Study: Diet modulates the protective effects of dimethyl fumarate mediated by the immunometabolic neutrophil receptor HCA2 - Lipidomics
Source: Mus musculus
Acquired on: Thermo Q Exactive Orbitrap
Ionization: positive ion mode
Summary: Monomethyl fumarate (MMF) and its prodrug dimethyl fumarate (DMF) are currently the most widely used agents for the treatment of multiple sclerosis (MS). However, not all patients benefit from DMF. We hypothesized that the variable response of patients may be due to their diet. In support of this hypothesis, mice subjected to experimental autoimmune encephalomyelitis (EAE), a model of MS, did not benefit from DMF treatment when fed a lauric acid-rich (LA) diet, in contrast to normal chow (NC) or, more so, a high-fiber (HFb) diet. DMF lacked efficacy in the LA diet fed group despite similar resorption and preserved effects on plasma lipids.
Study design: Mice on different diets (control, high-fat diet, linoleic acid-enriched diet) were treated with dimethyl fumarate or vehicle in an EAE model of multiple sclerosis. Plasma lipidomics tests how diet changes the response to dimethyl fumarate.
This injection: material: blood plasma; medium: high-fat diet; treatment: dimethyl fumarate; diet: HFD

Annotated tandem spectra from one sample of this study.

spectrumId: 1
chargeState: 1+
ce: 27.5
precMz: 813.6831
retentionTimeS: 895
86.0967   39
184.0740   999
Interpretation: Ion C47H94N2O6P+, likely [M+H]+ of C47H93N2O6P; structure open. Likely class: Sphingolipids.
Peak assignments: m/z 184.0740 C5H15NO4P+

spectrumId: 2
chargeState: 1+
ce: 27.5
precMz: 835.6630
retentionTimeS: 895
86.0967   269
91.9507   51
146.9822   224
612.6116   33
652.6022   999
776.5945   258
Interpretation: [M+Na]+ of SM 42:2;O2, C47H93N2O6P.
Peak assignments: m/z 86.0967 C5H12N+ | m/z 146.9822 C2H5NaO4P+ | m/z 776.5945 C44H84NNaO6P+ (C3H9N lost)

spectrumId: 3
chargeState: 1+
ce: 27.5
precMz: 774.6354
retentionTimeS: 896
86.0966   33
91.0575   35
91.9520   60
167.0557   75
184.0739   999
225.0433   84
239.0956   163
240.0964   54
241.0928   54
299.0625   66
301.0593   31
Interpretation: [M+H]+ of PC O-36:1, C44H88NO7P (rule-based lipid annotation).
Peak assignments: m/z 184.0739 C5H15NO4P+

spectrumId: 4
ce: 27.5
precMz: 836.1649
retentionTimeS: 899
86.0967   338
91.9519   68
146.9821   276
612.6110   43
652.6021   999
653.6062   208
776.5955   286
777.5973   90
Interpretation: Unassigned.

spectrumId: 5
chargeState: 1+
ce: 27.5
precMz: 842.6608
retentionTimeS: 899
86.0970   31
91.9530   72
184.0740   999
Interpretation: PC 40:2, C48H92NO8P, [M+H]+; phosphatidylcholine by its class-specific fragments.
Peak assignments: m/z 184.0740 C5H15NO4P+

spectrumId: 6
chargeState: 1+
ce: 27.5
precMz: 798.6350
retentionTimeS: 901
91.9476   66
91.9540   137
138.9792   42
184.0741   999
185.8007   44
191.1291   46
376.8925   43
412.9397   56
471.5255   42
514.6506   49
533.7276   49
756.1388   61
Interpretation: Level 3: PC O-38:3 | C46H88NO7P | [M+H]+.
Peak assignments: m/z 138.9792 C2H4O5P+ | m/z 184.0741 C5H15NO4P+ | m/z 191.1291 C9H19O4+

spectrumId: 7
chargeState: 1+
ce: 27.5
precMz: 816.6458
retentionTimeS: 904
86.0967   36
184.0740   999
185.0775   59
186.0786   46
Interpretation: phosphatidylcholine; PC 38:1; C46H90NO8P; [M+H]+.
Peak assignments: m/z 184.0740 C5H15NO4P+

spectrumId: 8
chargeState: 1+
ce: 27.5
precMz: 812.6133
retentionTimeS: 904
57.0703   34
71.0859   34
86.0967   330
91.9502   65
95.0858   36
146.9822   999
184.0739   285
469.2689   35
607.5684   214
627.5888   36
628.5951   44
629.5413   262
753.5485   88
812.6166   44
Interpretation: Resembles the [M+Na]+ spectrum of PC 34:1 (m/z 782.5670); the precursor differs by +C2H6. 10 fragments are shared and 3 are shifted. So [M+Na]+ of C44H88NO8P. The formula is firmer than the structure.
Peak assignments: m/z 71.0859 C5H11+ | m/z 86.0967 C5H12N+ | m/z 95.0858 C7H11+ | m/z 146.9822 C2H5NaO4P+ | m/z 812.6166 precursor

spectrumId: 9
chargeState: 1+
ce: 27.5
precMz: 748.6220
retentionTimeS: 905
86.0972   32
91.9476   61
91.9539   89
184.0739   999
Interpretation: Lipid: PC O-34:0 (C42H86NO7P, [M+H]+).
Peak assignments: m/z 184.0739 C5H15NO4P+

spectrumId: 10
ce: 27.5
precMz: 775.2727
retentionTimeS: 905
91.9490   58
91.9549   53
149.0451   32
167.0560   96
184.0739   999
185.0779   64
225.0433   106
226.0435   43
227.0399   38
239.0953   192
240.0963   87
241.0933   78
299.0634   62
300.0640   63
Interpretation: No confident match or formula.

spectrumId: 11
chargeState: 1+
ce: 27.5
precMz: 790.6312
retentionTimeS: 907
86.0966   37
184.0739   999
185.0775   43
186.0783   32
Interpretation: Level 3: PC 36:0 | C44H88NO8P | [M+H]+.
Peak assignments: m/z 184.0739 C5H15NO4P+

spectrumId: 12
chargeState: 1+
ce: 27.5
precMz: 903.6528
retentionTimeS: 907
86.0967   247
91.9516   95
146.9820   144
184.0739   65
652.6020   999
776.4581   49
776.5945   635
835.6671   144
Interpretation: Not annotated.

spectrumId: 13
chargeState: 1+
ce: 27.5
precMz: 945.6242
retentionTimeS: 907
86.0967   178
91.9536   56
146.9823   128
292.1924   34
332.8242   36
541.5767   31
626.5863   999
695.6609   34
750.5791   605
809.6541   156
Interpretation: Unassigned.

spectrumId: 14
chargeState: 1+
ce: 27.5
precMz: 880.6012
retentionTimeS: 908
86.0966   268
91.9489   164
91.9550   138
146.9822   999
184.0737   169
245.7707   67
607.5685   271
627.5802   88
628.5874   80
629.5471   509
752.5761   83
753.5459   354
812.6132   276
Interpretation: Not annotated.

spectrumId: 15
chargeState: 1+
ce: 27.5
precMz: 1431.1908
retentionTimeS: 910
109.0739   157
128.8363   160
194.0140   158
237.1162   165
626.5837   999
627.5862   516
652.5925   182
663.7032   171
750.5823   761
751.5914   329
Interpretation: Not annotated.

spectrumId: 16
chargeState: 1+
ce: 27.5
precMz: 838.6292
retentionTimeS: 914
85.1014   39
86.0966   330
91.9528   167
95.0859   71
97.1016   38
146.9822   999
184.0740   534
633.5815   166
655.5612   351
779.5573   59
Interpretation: [M+Na]+ of PC 38:1, C46H90NO8P. Another ion of the same compound would help confirm this.
Peak assignments: m/z 86.0966 C5H12N+ | m/z 95.0859 C7H11+ | m/z 146.9822 C2H5NaO4P+ | m/z 779.5573 C43H81NaO8P+ (C3H9N lost)

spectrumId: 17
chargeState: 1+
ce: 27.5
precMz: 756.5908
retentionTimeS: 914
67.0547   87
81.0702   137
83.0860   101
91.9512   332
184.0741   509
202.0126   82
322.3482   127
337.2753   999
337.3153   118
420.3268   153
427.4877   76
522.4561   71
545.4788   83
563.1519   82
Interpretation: The ion is C43H83NO7P+. Likely class: Glycerophospholipids.
Peak assignments: m/z 67.0547 C5H7+ | m/z 81.0702 C6H9+ | m/z 83.0860 C6H11+ | m/z 184.0741 C5H15NO4P+ | m/z 202.0126 C3H9NO7P+ | m/z 322.3482 C22H44N+ | m/z 337.2753 C21H37O3+ | m/z 420.3268 C22H47NO4P+ | m/z 522.4561 C32H60NO4+

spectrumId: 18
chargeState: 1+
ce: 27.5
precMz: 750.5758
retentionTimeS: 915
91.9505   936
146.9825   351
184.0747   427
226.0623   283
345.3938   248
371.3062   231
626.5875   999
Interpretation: Unassigned.

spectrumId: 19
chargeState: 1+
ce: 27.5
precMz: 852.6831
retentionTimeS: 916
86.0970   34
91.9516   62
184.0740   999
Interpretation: Lipid: PC O-42:4 (C50H94NO7P, [M+H]+).
Peak assignments: m/z 184.0740 C5H15NO4P+

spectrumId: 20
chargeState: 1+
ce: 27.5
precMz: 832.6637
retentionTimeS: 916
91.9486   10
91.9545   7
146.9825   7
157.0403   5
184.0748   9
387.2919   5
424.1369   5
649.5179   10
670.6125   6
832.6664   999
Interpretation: No annotation.

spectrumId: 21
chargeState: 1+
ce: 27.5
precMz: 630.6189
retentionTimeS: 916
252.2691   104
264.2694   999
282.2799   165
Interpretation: Cer 18:1;O2/24:1, C42H81NO3, [M+H-H2O]+; ceramide by its class-specific fragments.
Peak assignments: m/z 252.2691 C17H34N+ | m/z 264.2694 C18H34N+ | m/z 282.2799 C18H36NO+

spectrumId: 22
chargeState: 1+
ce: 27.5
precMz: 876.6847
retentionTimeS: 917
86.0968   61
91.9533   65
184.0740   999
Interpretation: [M+H]+ of PC O-44:6, C52H94NO7P (rule-based lipid annotation).
Peak assignments: m/z 86.0968 C5H12N+ | m/z 184.0740 C5H15NO4P+

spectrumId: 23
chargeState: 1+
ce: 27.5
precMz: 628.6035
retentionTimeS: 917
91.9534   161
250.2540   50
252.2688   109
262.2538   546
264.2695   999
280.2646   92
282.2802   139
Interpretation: Fragments are those of a ceramide. Mass fits Cer 42:3;O2, C42H79NO3, as [M+H-H2O]+. Sum composition; the individual chains are not resolved.
Peak assignments: m/z 250.2540 C17H32N+ | m/z 252.2688 C17H34N+ | m/z 262.2538 C18H32N+ | m/z 264.2695 C18H34N+ | m/z 280.2646 C18H34NO+ | m/z 282.2802 C18H36NO+

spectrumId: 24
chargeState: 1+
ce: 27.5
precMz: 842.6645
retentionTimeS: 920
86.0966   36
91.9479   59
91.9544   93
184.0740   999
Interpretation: Lipid: PC 40:2 (C48H92NO8P, [M+H]+). Sum composition; the individual chains are not resolved.
Peak assignments: m/z 184.0740 C5H15NO4P+

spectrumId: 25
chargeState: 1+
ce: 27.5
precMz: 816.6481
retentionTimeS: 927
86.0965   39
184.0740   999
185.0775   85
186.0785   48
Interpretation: PC 38:1, C46H90NO8P, [M+H]+; phosphatidylcholine by its class-specific fragments.
Peak assignments: m/z 184.0740 C5H15NO4P+

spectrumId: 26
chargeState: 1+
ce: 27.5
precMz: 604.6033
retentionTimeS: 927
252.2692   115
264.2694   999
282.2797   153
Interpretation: ceramide; Cer 18:1;O2/22:0; C40H79NO3; [M+H-H2O]+.
Peak assignments: m/z 252.2692 C17H34N+ | m/z 264.2694 C18H34N+ | m/z 282.2797 C18H36NO+

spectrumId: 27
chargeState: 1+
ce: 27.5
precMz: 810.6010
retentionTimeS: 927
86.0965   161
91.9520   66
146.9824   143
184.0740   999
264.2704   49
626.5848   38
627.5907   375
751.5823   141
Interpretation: Ion C46H85NO8P+, likely [M+H]+ of C46H84NO8P; structure open. Likely class: Glycerophospholipids.
Peak assignments: m/z 86.0965 C5H12N+ | m/z 184.0740 C5H15NO4P+ | m/z 264.2704 C18H34N+

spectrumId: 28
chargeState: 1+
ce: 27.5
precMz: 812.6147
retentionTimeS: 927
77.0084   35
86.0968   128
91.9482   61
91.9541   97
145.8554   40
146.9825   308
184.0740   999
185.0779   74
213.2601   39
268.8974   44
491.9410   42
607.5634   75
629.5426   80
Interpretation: Ion C46H87NO8P+, likely [M+H]+ of C46H86NO8P; structure open. Likely class: Glycerophospholipids.
Peak assignments: m/z 86.0968 C5H12N+ | m/z 184.0740 C5H15NO4P+

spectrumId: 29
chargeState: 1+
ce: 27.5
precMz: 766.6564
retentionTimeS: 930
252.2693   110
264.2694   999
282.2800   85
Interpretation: Ion C46H88NO7+, likely [M+H-H2O]+ of C46H89NO8; structure open. Likely class: Sphingolipids.
Peak assignments: m/z 252.2693 C17H34N+ | m/z 264.2694 C18H34N+ | m/z 282.2800 C18H36NO+

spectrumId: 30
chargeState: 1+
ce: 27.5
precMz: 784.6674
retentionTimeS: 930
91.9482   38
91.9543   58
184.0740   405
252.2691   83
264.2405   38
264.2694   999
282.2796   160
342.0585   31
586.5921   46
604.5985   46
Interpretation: Level 3: HexCer 18:1;O2/22:0 | C46H89NO8 | [M+H]+.
Peak assignments: m/z 252.2691 C17H34N+ | m/z 264.2694 C18H34N+ | m/z 282.2796 C18H36NO+ | m/z 586.5921 C40H76NO+ (C6H14O7 lost)

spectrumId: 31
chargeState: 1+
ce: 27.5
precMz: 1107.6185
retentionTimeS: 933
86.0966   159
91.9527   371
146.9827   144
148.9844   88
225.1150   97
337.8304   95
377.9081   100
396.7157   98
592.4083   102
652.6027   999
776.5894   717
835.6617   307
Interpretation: No confident match or formula.

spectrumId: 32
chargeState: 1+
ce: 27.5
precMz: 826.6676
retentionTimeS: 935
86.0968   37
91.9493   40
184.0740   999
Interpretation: [M+H]+ of PC O-40:3, C48H92NO7P (rule-based lipid annotation).
Peak assignments: m/z 184.0740 C5H15NO4P+

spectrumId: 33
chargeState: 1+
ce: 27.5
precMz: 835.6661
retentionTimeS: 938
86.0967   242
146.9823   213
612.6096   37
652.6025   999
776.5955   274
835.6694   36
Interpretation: [M+Na]+ of SM 42:2;O2, C47H93N2O6P.
Peak assignments: m/z 86.0967 C5H12N+ | m/z 146.9823 C2H5NaO4P+ | m/z 776.5955 C44H84NNaO6P+ (C3H9N lost) | m/z 835.6694 precursor
